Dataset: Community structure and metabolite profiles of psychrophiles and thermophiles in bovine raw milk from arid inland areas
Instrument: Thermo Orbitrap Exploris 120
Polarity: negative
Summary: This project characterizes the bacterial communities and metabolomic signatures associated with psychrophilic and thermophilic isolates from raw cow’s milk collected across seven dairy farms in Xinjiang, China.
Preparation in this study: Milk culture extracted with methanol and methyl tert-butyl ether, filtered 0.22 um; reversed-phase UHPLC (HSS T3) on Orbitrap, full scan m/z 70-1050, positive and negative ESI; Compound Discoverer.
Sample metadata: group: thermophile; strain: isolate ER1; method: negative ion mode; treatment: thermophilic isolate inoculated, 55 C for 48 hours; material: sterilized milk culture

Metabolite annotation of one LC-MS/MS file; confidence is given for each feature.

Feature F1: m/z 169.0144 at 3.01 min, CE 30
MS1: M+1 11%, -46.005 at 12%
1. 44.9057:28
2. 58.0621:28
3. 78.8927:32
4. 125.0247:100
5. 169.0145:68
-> Ion formula C7H5O5-; adduct and structure open. Estimated probability 1.00.
Assigned peaks: 125.0247 C6H5O3- (CO2 lost) | 169.0145 C7H5O5- precursor

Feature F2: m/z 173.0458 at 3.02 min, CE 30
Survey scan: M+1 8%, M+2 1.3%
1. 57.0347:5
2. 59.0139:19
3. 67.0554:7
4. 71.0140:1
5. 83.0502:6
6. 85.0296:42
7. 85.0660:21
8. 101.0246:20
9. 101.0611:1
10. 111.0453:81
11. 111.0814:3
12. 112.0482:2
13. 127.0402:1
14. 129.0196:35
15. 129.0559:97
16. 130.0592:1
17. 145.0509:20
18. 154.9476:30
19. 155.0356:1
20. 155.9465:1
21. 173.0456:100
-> Ion formula C7H9O5-; adduct and structure open. Estimated probability 1.00.
Assigned peaks: 57.0347 C3H5O- | 59.0139 C2H3O2- | 67.0554 C5H7- | 83.0502 C5H7O- (C2H2O4 lost) | 85.0296 C4H5O2- (C3H4O3 lost) | 85.0660 C5H9O- (C2O4 lost) | 101.0246 C4H5O3- (C3H4O2 lost) | 111.0453 C6H7O2- (CH2O3 lost) | 129.0196 C5H5O4- (C2H4O lost) | 129.0559 C6H9O3- (CO2 lost) | 145.0509 C6H9O4- (CO lost) | 173.0456 C7H9O5- precursor

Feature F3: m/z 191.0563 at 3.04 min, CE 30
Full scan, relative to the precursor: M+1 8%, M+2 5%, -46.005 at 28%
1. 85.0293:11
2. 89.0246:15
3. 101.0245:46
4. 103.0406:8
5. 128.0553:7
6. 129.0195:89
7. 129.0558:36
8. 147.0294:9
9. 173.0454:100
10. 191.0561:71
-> Ion formula C7H11O6-; adduct and structure open. Estimated probability 1.00.
Assigned peaks: 85.0293 C4H5O2- | 89.0246 C3H5O3- | 101.0245 C4H5O3- (C3H6O3 lost) | 103.0406 C4H7O3- (C3H4O3 lost) | 129.0195 C5H5O4- (C2H6O2 lost) | 129.0558 C6H9O3- (CH2O3 lost) | 147.0294 C5H7O5- (C2H4O lost) | 173.0454 C7H9O5- (H2O lost) | 191.0561 C7H11O6- precursor

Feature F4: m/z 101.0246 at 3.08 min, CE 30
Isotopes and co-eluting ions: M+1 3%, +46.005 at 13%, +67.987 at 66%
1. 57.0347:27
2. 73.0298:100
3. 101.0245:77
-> Ion formula C4H5O3-; adduct and structure open. Estimated probability 0.99.
Assigned peaks: 57.0347 C3H5O- (CO2 lost) | 73.0298 C3H5O2- (CO lost) | 101.0245 C4H5O3- precursor

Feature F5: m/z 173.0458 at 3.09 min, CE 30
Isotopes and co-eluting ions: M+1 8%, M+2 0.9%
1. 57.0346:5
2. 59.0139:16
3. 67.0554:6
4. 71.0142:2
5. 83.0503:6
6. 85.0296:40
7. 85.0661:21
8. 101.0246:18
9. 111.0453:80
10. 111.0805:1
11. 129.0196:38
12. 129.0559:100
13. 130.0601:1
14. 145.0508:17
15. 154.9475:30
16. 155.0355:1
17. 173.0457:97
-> Ion formula C7H9O5-; adduct and structure open. Estimated probability 1.00.
Assigned peaks: 57.0346 C3H5O- | 59.0139 C2H3O2- | 67.0554 C5H7- | 83.0503 C5H7O- (C2H2O4 lost) | 85.0296 C4H5O2- (C3H4O3 lost) | 85.0661 C5H9O- (C2O4 lost) | 101.0246 C4H5O3- (C3H4O2 lost) | 111.0453 C6H7O2- (CH2O3 lost) | 129.0196 C5H5O4- (C2H4O lost) | 129.0559 C6H9O3- (CO2 lost) | 145.0508 C6H9O4- (CO lost) | 173.0457 C7H9O5- precursor

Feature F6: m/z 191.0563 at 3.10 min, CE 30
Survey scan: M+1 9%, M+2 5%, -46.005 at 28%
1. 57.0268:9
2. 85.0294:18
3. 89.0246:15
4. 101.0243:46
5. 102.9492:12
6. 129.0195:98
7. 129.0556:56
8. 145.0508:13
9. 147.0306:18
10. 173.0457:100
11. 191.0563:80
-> Ion formula C7H11O6-; adduct and structure open. Estimated probability 1.00.
Assigned peaks: 85.0294 C4H5O2- | 89.0246 C3H5O3- | 101.0243 C4H5O3- (C3H6O3 lost) | 129.0195 C5H5O4- (C2H6O2 lost) | 129.0556 C6H9O3- (CH2O3 lost) | 145.0508 C6H9O4- (CH2O2 lost) | 147.0306 C5H7O5- (C2H4O lost) | 173.0457 C7H9O5- (H2O lost) | 191.0563 C7H11O6- precursor

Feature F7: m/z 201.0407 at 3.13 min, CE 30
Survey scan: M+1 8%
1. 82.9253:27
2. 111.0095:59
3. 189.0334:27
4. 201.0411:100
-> Ion formula C8H9O6-; adduct and structure open. Estimated probability 0.94.
Assigned peaks: 111.0095 C5H3O3- (C3H6O3 lost) | 201.0411 C8H9O6- precursor
Possible structures for C8H10O6 [M-H]- (probability): Ethyl aconitate, CCOC(=O)C=C(CC(=O)O)C(=O)O (0.06) | 2-(1,2-dihydroxypropyl)-1,3-dioxepine-4,7-dione, CC(O)C(O)C1OC(=O)C=CC(=O)O1 (0.04) | COC1C(=O)OC2C(OC)C(=O)OC12 (0.04) | other (0.86)

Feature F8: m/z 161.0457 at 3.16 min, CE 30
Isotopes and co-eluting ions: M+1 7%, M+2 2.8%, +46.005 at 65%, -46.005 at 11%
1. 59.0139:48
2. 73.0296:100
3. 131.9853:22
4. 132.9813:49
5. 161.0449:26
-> Ion formula C6H9O5-; adduct and structure open. Estimated probability 0.99.
Assigned peaks: 59.0139 C2H3O2- | 73.0296 C3H5O2- (C3H4O3 lost) | 161.0449 C6H9O5- precursor
